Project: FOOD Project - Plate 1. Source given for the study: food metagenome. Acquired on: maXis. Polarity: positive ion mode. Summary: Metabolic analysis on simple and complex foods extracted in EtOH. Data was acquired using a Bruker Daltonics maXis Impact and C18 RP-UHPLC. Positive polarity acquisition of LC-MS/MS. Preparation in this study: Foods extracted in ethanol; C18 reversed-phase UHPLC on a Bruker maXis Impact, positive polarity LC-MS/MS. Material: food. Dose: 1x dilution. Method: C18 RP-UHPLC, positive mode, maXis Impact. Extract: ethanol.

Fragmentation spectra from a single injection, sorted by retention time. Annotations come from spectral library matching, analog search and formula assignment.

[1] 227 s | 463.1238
peak_list = {299.091: (100, "C17H15O5+ loss of C5H8O6"), 301.071: (81, "C16H13O6+ loss of C6H10O5"), 193.050: (24, "C10H9O4+"), 107.049: (22, "C7H7O+"), 300.096: 17, 302.076: 13, 194.054: 6, 303.055: 6, 286.046: 5, 301.027: 3, 127.037: 3, 461.208: 3, 287.051: 2, 163.122: 2, 192.040: 2, 179.081: 2, 247.112: 2, 317.166: 2, 156.173: 2, 329.190: 2, 120.077: 2, 144.101: 2, 257.109: 2, 274.154: 2, 461.277: 2}
Result: Ion formula C22H23O11+; adduct and structure open. Likely class: Flavonoids.

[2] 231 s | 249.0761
peak_list = {161.060: (100, "C10H9O2+ loss of C3H4O3"), 203.071: (99, "C12H11O3+ loss of CH2O2"), 175.076: (72, "C11H11O2+ loss of C2H2O3"), 249.076: (68, "precursor"), 234.053: (62, "C12H10O5+•"), 163.039: (46, "C9H7O3+ loss of C4H6O2"), 206.057: (41, "C11H10O4+•"), 146.036: (21, "C9H6O2+•"), 115.055: (20, "C9H7+ loss of C4H6O5"), 145.029: (17, "C9H5O2+ loss of C4H8O3"), 143.050: (17, "C10H7O+ loss of C3H6O4"), 160.052: (13, "C10H8O2+•"), 162.064: 12, 177.056: (11, "C10H9O3+ loss of C3H4O2"), 204.075: 11, 189.054: (10, "C11H9O3+ loss of C2H4O2"), 147.042: 9, 217.049: (8, "C12H9O4+ loss of CH4O"), 135.043: (8, "C8H7O2+ loss of C5H6O3"), 117.033: (8, "C8H5O+ loss of C5H8O4"), 233.045: (8, "C12H9O5+ loss of CH4"), 188.047: 7, 176.079: 7, 149.060: (7, "C9H9O2+ loss of C4H4O3"), 235.056: 6, 118.041: 6, 134.037: 5, 219.029: (5, "C11H7O5+ loss of C2H6")}
Result: Ion C13H13O5+, likely [M+H]+ of C13H12O5; structure open.

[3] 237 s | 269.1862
peak_list = {213.124: (100, "C10H17N2O3+ loss of C4H8"), 233.166: (85, "C14H21N2O+ loss of 2 H2O"), 179.154: (80, "C11H19N2+ loss of C3H6O3"), 269.187: (71, "precursor"), 191.154: (60, "C12H19N2+ loss of C2H6O3"), 205.171: (47, "C13H21N2+ loss of CH2O2 + H2O"), 148.100: (38, "C9H12N2+•"), 251.177: 38, 122.084: (33, "C7H10N2+•"), 135.092: (28, "C8H11N2+ loss of C6H14O3"), 178.147: (27, "C11H18N2+•"), 123.090: 22, 221.165: (19, "C13H21N2O+ loss of CH4O2"), 121.077: (16, "C7H9N2+ loss of C7H16O3"), 192.159: 15, 147.091: 15, 206.176: 13, 203.154: (12, "C13H19N2+ loss of CH6O3"), 234.168: 11, 207.144: 10, 177.103: 10, 149.107: (9, "C9H13N2+ loss of C5H12O3"), 214.128: 9, 180.158: 9, 195.112: 8, 159.094: 8, 146.086: 8, 134.085: 8}
Result: Ion C14H25N2O3+, likely [M+H]+ of C14H24N2O3; structure open. Likely class: Diazines.

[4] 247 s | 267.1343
peak_list = {225.124: (100, "C11H17N2O3+ loss of C2H2O"), 253.119: (42, "C12H17N2O4+ loss of CH2"), 161.107: (27, "C10H13N2+ loss of C3H6O4"), 179.120: 21, 123.055: (21, "C6H7N2O+ loss of C7H12O3"), 162.116: 14, 226.126: 13, 105.045: (12, "C6H5N2+ loss of C7H14O4"), 107.060: (10, "C6H7N2+ loss of C7H12O4"), 235.108: (9, "C12H15N2O3+ loss of CH4O"), 207.112: 9, 146.096: (6, "C10H12N+ loss of C3H7NO4"), 265.223: 6, 119.062: 5, 93.046: 5, 177.138: (5, "C11H17N2+ loss of C2H2O4"), 135.080: (5, "C9H11O+ loss of C4H8N2O3"), 254.125: 4, 134.096: (4, "C9H12N+ loss of C4H7NO4"), 111.054: 4, 95.057: 4, 180.102: 4, 194.104: 4, 105.070: 4, 151.121: 4, 94.068: 4, 153.048: 4, 221.202: 3}
Result: Ion C13H19N2O4+, likely [M+H]+ of C13H18N2O4; structure open. Likely class: Carboxylic acids and derivatives.
Candidates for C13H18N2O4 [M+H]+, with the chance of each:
  COC(=O)c1cc(NC(CC(C)C)C(=O)O)ccn1 0.20
  COC(=O)c1ccc(NC(CC(C)C)C(=O)O)cn1 (in silico) 0.17
  other 0.63

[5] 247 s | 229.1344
peak_list = {122.084: (100, "C7H10N2+•"), 107.049: (45, "C7H7O+ loss of C7H10N2"), 229.133: (44, "precursor"), 123.091: 22, 121.076: (19, "C7H9N2+ loss of C7H8O"), 182.097: (9, "C13H12N+ loss of CH5NO"), 135.093: 8, 180.080: 5, 214.111: 5, 186.097: 4, 167.073: 3, 211.124: 3, 165.070: 3, 213.106: 3, 108.054: 3, 156.081: 2, 105.044: 2}
Result: Ion C14H17N2O+, likely [M+H]+ of C14H16N2O; structure open.

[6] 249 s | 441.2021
peak_list = {177.055: (100, "C10H9O3+ feruloyl acylium"), 145.028: (32, "C9H5O2+"), 178.059: 12, 265.156: (8, "C14H21N2O3+ loss of C10H8O3"), 117.034: (5, "C8H5O+"), 146.031: 4, 149.060: (4, "C9H9O2+"), 439.226: 2, 248.128: (2, "C14H18NO3+ loss of C10H11NO3"), 266.159: 1, 179.063: 1}
Result: Putatively Diferuloyl putrescine (C24H28N2O6, [M+H]+): COc1cc(C=CC(=O)NCCCCNC(=O)C=Cc2ccc(O)c(OC)c2)ccc1O. (Benzenoids / Phenols)

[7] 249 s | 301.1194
peak_list = {195.092: (100, "C13H11N2+ loss of C3H6O4"), 121.065: (30, "C8H9O+ loss of C8H8N2O3"), 287.104: (26, "C15H15N2O4+ loss of CH2"), 241.097: (19, "C14H13N2O2+ loss of C2H4O2"), 259.108: (18, "C14H15N2O3+ loss of C2H2O"), 196.096: 14, 168.080: 11, 257.106: (10, "C15H15NO3+•"), 150.044: 10, 213.103: (9, "C13H13N2O+ loss of C3H4O3"), 178.063: 8, 103.055: (8, "C8H7+ loss of C8H10N2O4"), 269.093: (7, "C15H13N2O3+ loss of CH4O"), 169.077: (7, "C11H9N2+ loss of C5H8O4"), 179.157: 6, 275.119: 6, 288.106: 6, 187.124: (5, "C12H15N2+ loss of C4H2O4"), 123.093: (5, "C7H11N2+ loss of C9H6O4"), 91.054: (4, "C7H7+"), 131.049: (4, "C9H7O+ loss of C7H10N2O3"), 230.097: 4, 215.084: 4, 167.073: 4, 260.114: 3, 179.068: 3, 258.111: 3, 122.068: 3}
Result: Ion C16H17N2O4+, likely [M+H]+ of C16H16N2O4; structure open. Likely class: Carboxylic acids and derivatives.
Candidates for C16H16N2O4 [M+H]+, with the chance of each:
  COC(=O)c1ccc(NC(Cc2ccccc2)C(=O)O)cn1 (in silico) 0.22
  other 0.78

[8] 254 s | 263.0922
peak_list = {189.055: (100, "C11H9O3+ loss of C3H6O2"), 163.039: (86, "C9H7O3+ loss of C5H8O2"), 161.060: (74, "C10H9O2+ loss of C4H6O3"), 235.059: (64, "C12H11O5+ loss of C2H4"), 263.091: (58, "precursor"), 147.043: 54, 234.053: (46, "C12H10O5+•"), 217.086: (44, "C13H13O3+ loss of CH2O2"), 190.062: 30, 145.064: (24, "C10H9O+ loss of C4H6O4"), 173.060: (22, "C11H9O2+ loss of C3H6O3"), 233.045: (17, "C12H9O5+ loss of C2H6"), 115.054: (14, "C9H7+ loss of C5H8O5"), 135.044: (13, "C8H7O2+ loss of C6H8O3"), 206.059: (13, "C11H10O4+•"), 217.049: (12, "C12H9O4+ loss of C2H6O"), 156.058: 11, 145.029: (11, "C9H5O2+ loss of C5H10O3"), 143.050: (11, "C10H7O+ loss of C4H8O4"), 236.065: 11, 117.069: (10, "C9H9+ loss of C5H6O5"), 175.038: 9, 219.028: 8, 175.077: (7, "C11H11O2+ loss of C3H4O3"), 107.050: (7, "C7H7O+ loss of C7H8O4"), 155.059: 7, 189.091: (7, "C12H13O2+ loss of C2H2O3"), 151.089: 7}
Result: Ion C14H15O5+, likely [M+H]+ of C14H14O5; structure open.

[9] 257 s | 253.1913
peak_list = {197.129: (100, "C10H17N2O2+ loss of C4H8"), 235.181: (79, "C14H23N2O+ loss of H2O"), 179.154: (54, "C11H19N2+ loss of C3H6O2"), 253.192: (47, "precursor"), 122.085: (39, "C7H10N2+•"), 217.170: (27, "C14H21N2+ loss of 2 H2O"), 178.148: (23, "C11H18N2+•"), 191.154: (20, "C12H19N2+ loss of C2H6O2"), 123.090: 20, 179.115: 19, 161.108: 16, 151.087: (14, "C8H11N2O+ loss of C6H14O"), 164.093: 13, 159.094: 12, 136.103: 12, 197.094: 12, 135.093: 12, 236.186: 12, 160.099: 11, 161.134: (11, "C12H17+ loss of C2H8N2O2"), 205.171: (11, "C13H21N2+ loss of CH4O2"), 146.084: 10, 182.081: 10, 98.975: 10, 218.175: 10, 91.053: 9, 121.077: (9, "C7H9N2+ loss of C7H16O2"), 136.076: (8, "C8H10NO+ loss of C6H15NO")}
Result: Ion C14H25N2O2+, likely [M+H]+ of C14H24N2O2; structure open.

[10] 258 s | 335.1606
peak_list = {120.080: (100, "C8H10N+"), 142.086: (23, "C7H12NO2+ loss of C10H11NO3"), 166.086: (19, "C9H12NO2+ loss of C8H11NO3"), 210.186: 12, 302.164: 10, 121.084: 9, 97.029: (8, "C5H5O2+"), 72.081: (6, "C4H10N+"), 213.109: 5, 149.060: (4, "C9H9O2+ loss of C8H14N2O3"), 138.092: 4, 137.061: 4, 107.049: 3, 207.074: 3, 324.179: 3, 315.209: 3, 81.070: 3, 218.080: 3, 200.074: 3, 212.103: 3, 291.091: 3}
Result: Ion C17H23N2O5+, likely [M+H]+ of C17H22N2O5; structure open. Likely class: Carboxylic acids and derivatives.
Candidates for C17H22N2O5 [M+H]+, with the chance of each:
  CC(=O)C(=O)NC(C(=O)NC(Cc1ccccc1)C(=O)O)C(C)C (in silico) 0.20
  other 0.80

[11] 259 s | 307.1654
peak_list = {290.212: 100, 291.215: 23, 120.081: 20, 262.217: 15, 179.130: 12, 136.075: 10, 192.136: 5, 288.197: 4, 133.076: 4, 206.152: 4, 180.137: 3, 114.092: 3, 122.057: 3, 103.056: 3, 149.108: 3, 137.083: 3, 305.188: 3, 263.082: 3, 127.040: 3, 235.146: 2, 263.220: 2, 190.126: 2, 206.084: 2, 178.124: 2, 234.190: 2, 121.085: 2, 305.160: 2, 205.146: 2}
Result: No annotation.

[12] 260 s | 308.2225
peak_list = {308.223: (100, "precursor"), 290.212: (67, "C18H28NO2+ loss of H2O"), 291.215: 13, 179.130: (12, "C11H17NO+•"), 262.216: (11, "C17H28NO+ loss of CH2O2"), 136.076: (7, "C8H10NO+ loss of C10H20O2"), 192.139: (6, "C12H18NO+ loss of C6H12O2"), 122.061: (5, "C7H8NO+ loss of C11H22O2"), 123.069: 3, 178.124: 3, 150.092: 2, 180.136: 2, 137.082: 2, 206.153: 2, 263.219: 1, 164.108: 1, 292.214: 1, 263.082: 1, 193.146: 1, 149.085: 1, 120.083: 1, 234.188: 1, 251.154: 1, 148.080: 1}
Result: Ion C18H30NO3+, likely [M+H]+ of C18H29NO3; structure open. Likely class: Pyridines and derivatives.

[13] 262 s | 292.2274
peak_list = {292.228: (100, "precursor"), 274.217: (55, "C18H28NO+ loss of H2O"), 246.222: (12, "C17H28N+ loss of CH2O2"), 275.221: 12, 163.136: (9, "C11H17N+•"), 120.081: (7, "C8H10N+ loss of C10H20O2"), 176.144: (5, "C12H18N+ loss of C6H12O2"), 121.089: 4, 107.073: 2, 188.071: 2, 167.074: 2, 150.092: 2, 274.169: 2, 148.113: 1, 132.080: 1, 176.105: 1, 190.163: 1, 147.103: 1, 135.095: 1, 146.097: 1, 137.073: 1, 164.139: 1, 134.091: 1, 247.227: 1, 274.113: 1, 248.165: 1, 121.067: 1, 290.211: 1}
Result: Ion C18H30NO2+, likely [M+H]+ of C18H29NO2; structure open.

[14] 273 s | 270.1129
peak_list = {182.097: (100, "C13H12N+ loss of C3H4O3"), 210.091: (29, "C14H12NO+ loss of C2H4O2"), 165.069: (26, "C13H9+ loss of C3H7NO3"), 180.082: (19, "C13H10N+ loss of C3H6O3"), 242.119: (15, "C15H16NO2+ loss of CO"), 153.019: 11, 183.098: 11, 115.054: (11, "C9H7+ loss of C7H9NO3"), 167.074: 10, 181.088: 9, 119.049: (6, "C8H7O+ loss of C8H9NO2"), 225.058: 3, 105.069: 3, 166.079: 3, 168.082: 3, 121.026: 3, 243.061: 3, 211.097: 3, 163.041: 3, 256.134: 3}
Result: Ion C16H16NO3+, likely [M+H]+ of C16H15NO3; structure open.

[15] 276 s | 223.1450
peak_list = {167.082: (100, "C8H11N2O2+ loss of C4H8"), 121.076: (55, "C7H9N2+ loss of C5H10O2"), 177.140: (53, "C11H17N2+ loss of CH2O2"), 149.071: (49, "C8H9N2O+ loss of C4H10O"), 205.136: 17, 149.108: (16, "C9H13N2+ loss of C3H6O2"), 223.147: (14, "precursor"), 123.092: (11, "C7H11N2+ loss of C5H8O2"), 178.148: (10, "C11H18N2+•"), 107.060: (9, "C6H7N2+ loss of C6H12O2"), 120.067: 9, 135.093: 8, 150.076: 8, 122.085: 8, 168.088: 8, 166.075: 6, 133.075: 6, 163.121: 6, 205.171: 6, 148.098: 5, 193.170: 5}
Result: Ion formula C12H19N2O2+; adduct and structure open.

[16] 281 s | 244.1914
peak_list = {180.175: (100, "C12H22N+ loss of CH2O2 + H2O"), 163.148: (65, "C12H19+ loss of CH7NO3"), 121.102: (56, "C9H13+ loss of C4H13NO3"), 83.086: (45, "C6H11+ loss of C7H15NO3"), 226.183: 42, 97.101: (36, "C7H13+ loss of C6H13NO3"), 107.086: (35, "C8H11+ loss of C5H15NO3"), 95.086: (33, "C7H11+ loss of C6H15NO3"), 97.065: (30, "C6H9O+ loss of C7H17NO2"), 138.128: (30, "C9H16N+ loss of C4H10O3"), 198.185: (29, "C12H24NO+ loss of CH2O2"), 93.070: (29, "C7H9+ loss of C6H17NO3"), 81.070: (29, "C6H9+ loss of C7H17NO3"), 173.132: (29, "C13H17+ loss of H9NO3"), 111.080: (26, "C7H11O+ loss of C6H15NO2"), 181.161: 25, 125.097: (23, "C8H13O+ loss of C5H13NO2"), 100.075: 21, 79.053: 21, 131.086: (19, "C10H11+ loss of C3H15NO3"), 105.069: 18, 110.097: (18, "C7H12N+ loss of C6H14O3"), 124.112: (17, "C8H14N+ loss of C5H12O3"), 135.117: (17, "C10H15+ loss of C3H11NO3"), 139.111: 15, 156.176: (14, "C10H22N+ loss of C3H4O3"), 88.075: (14, "C4H10NO+ loss of C9H16O2"), 209.154: (13, "C13H21O2+ loss of H2O + NH3")}
Result: Ion C13H26NO3+, likely [M+H]+ of C13H25NO3; structure open. Likely class: Fatty Acyls.
Candidates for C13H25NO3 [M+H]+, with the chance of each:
  13-amino-13-oxotridecanoic acid, NC(=O)CCCCCCCCCCCC(=O)O (in silico) 0.14
  other 0.86

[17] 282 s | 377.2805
peak_list = {342.244: (100, "C22H32NO2+ loss of H2O + NH3"), 359.270: (79, "C22H35N2O2+ loss of H2O"), 147.081: (44, "C10H11O+"), 243.173: (36, "C17H23O+ loss of C5H14N2O2"), 271.169: 35, 201.091: (32, "C13H13O2+ loss of C9H24N2O"), 107.087: 28, 91.054: (27, "C7H7+"), 121.102: (26, "C9H13+"), 225.164: 26, 105.070: (26, "C8H9+"), 203.105: 25, 159.081: (24, "C11H11O+"), 253.157: 21, 175.076: (20, "C11H11O2+"), 117.070: (20, "C9H9+"), 169.101: (20, "C13H13+"), 360.270: 20, 189.091: (19, "C12H13O2+ loss of C10H24N2O"), 173.096: (19, "C12H13O+"), 187.113: 17, 157.102: 17, 215.107: 17, 151.076: (17, "C9H11O2+"), 183.116: (17, "C14H15+ loss of C8H22N2O3"), 163.076: (16, "C10H11O2+"), 343.244: 16, 119.085: (15, "C9H11+")}
Result: Ion C22H37N2O3+, likely [M+H]+ of C22H36N2O3; structure open.

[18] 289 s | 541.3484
peak_list = {457.308: (100, "C27H41N2O4+ loss of CH8O4"), 439.295: (79, "C27H39N2O3+ loss of CH10O5"), 487.317: (56, "C28H43N2O5+ loss of 3 H2O"), 523.337: (47, "C28H47N2O7+ loss of H2O"), 469.304: (43, "C25H43NO7+•"), 451.296: (33, "C28H39N2O3+ loss of H10O5"), 541.349: (33, "precursor"), 458.310: 32, 505.328: (31, "C28H45N2O6+ loss of 2 H2O"), 440.300: 23, 150.092: (22, "C9H12NO+"), 488.317: 21, 452.300: (19, "C25H42NO6+ loss of C3H7NO2"), 344.259: (19, "C22H34NO2+ loss of C6H15NO6"), 273.186: (16, "C18H25O2+"), 342.245: 15, 151.076: (14, "C9H11O2+"), 506.333: 14, 361.285: (13, "C22H37N2O2+ loss of C6H12O6"), 470.307: 13, 524.339: 11, 216.121: 11, 255.174: (9, "C18H23O+"), 162.093: 9, 180.103: (8, "C10H14NO2+"), 163.075: (8, "C10H11O2+"), 123.117: (7, "C9H15+"), 198.113: (7, "C10H16NO3+")}
Result: Ion C28H49N2O8+, likely [M+H]+ of C28H48N2O8; structure open.

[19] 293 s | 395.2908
peak_list = {377.281: (100, "C22H37N2O3+ loss of H2O"), 359.271: (92, "C22H35N2O2+ loss of 2 H2O"), 330.242: (87, "C21H32NO2+ loss of CH7NO2"), 147.081: (69, "C10H11O+"), 163.076: (58, "C10H11O2+"), 273.186: 55, 175.078: 53, 245.190: (51, "C17H25O+ loss of C5H14N2O3"), 360.255: (50, "C22H34NO3+ loss of H2O + NH3"), 151.076: (46, "C9H11O2+"), 255.175: 42, 161.096: (35, "C11H13O+"), 395.292: (34, "precursor"), 203.109: 34, 175.112: (33, "C12H15O+"), 135.081: (31, "C9H11O+"), 227.179: 28, 375.302: 27, 70.066: (24, "C4H8N+"), 378.284: 24, 123.117: (22, "C9H15+"), 133.065: (21, "C9H9O+"), 185.098: 21, 331.245: 21, 165.092: (20, "C10H13O2+"), 129.069: 20, 393.315: 20, 131.087: (19, "C10H11+")}
Result: Ion C22H39N2O4+, likely [M+H]+ of C22H38N2O4; structure open.

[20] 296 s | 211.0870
peak_list = {169.076: (100, "C11H9N2+ loss of C2H2O"), 193.076: (97, "C13H9N2+ loss of H2O"), 211.087: (90, "precursor"), 167.061: (16, "C11H7N2+ loss of C2H4O"), 194.080: 9, 170.080: 9, 185.072: 8, 168.065: 8, 192.068: 7, 140.050: 5, 115.054: 5, 166.067: 5, 142.066: 2, 91.055: 2, 193.021: 2}
Result: [M+H]+, C13H10N2O, CC(=O)c1nccc2c1[nH]c1ccccc12, 1-acetyl beta carboline [level 2]. Compound class: Harmala alkaloids.

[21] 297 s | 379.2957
peak_list = {361.285: (100, "C22H37N2O2+ loss of H2O"), 344.259: (91, "C22H34NO2+ loss of H2O + NH3"), 147.081: (46, "C10H11O+"), 273.185: 42, 245.190: (41, "C17H25O+ loss of C5H14N2O2"), 163.076: (39, "C10H11O2+"), 175.075: (38, "C11H11O2+"), 175.112: (31, "C12H15O+"), 151.075: (28, "C9H11O2+"), 161.097: (24, "C11H13O+"), 345.263: 23, 203.106: (20, "C13H15O2+ loss of C9H24N2O"), 255.175: 19, 362.288: 19, 227.179: 18, 185.096: (17, "C13H13O+ loss of C9H26N2O2"), 290.211: (17, "C18H28NO2+ loss of C4H11NO"), 189.092: (16, "C12H13O2+ loss of C10H26N2O"), 157.101: (16, "C12H13+"), 81.070: (16, "C6H9+"), 135.080: (15, "C9H11O+"), 129.070: (14, "C10H9+"), 143.086: (14, "C11H11+"), 123.117: (14, "C9H15+"), 109.102: (13, "C8H13+"), 189.127: (12, "C13H17O+ loss of C9H22N2O2"), 199.112: (12, "C14H15O+ loss of C8H24N2O2"), 171.118: (11, "C13H15+")}
Result: Ion C22H39N2O3+, likely [M+H]+ of C22H38N2O3; structure open.

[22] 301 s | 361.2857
peak_list = {344.260: (100, "C22H34NO2+ loss of NH3"), 147.081: (85, "C10H11O+"), 163.076: (72, "C10H11O2+ loss of C12H26N2"), 175.075: (68, "C11H11O2+ loss of C11H26N2"), 245.191: (60, "C17H25O+ loss of C5H12N2O"), 361.285: (56, "precursor"), 151.076: (51, "C9H11O2+"), 185.097: (50, "C13H13O+ loss of C9H24N2O"), 175.112: (48, "C12H15O+ loss of C10H22N2O"), 129.070: (43, "C10H9+"), 161.096: (41, "C11H13O+"), 273.188: 40, 227.180: (36, "C17H23+ loss of C5H14N2O2"), 135.080: (31, "C9H11O+"), 143.086: (31, "C11H11+"), 133.066: (30, "C9H9O+"), 109.101: (29, "C8H13+"), 203.107: (28, "C13H15O2+ loss of C9H22N2"), 345.261: 28, 171.117: (26, "C13H15+ loss of C9H22N2O2"), 81.071: (24, "C6H9+"), 255.175: 23, 149.097: (22, "C10H13O+"), 189.091: (21, "C12H13O2+ loss of C10H24N2"), 199.112: 21, 157.100: 21, 302.214: 21, 149.060: (20, "C9H9O2+")}
Result: Ion formula C22H37N2O2+; adduct and structure open. Possibly an in-source product of 21.
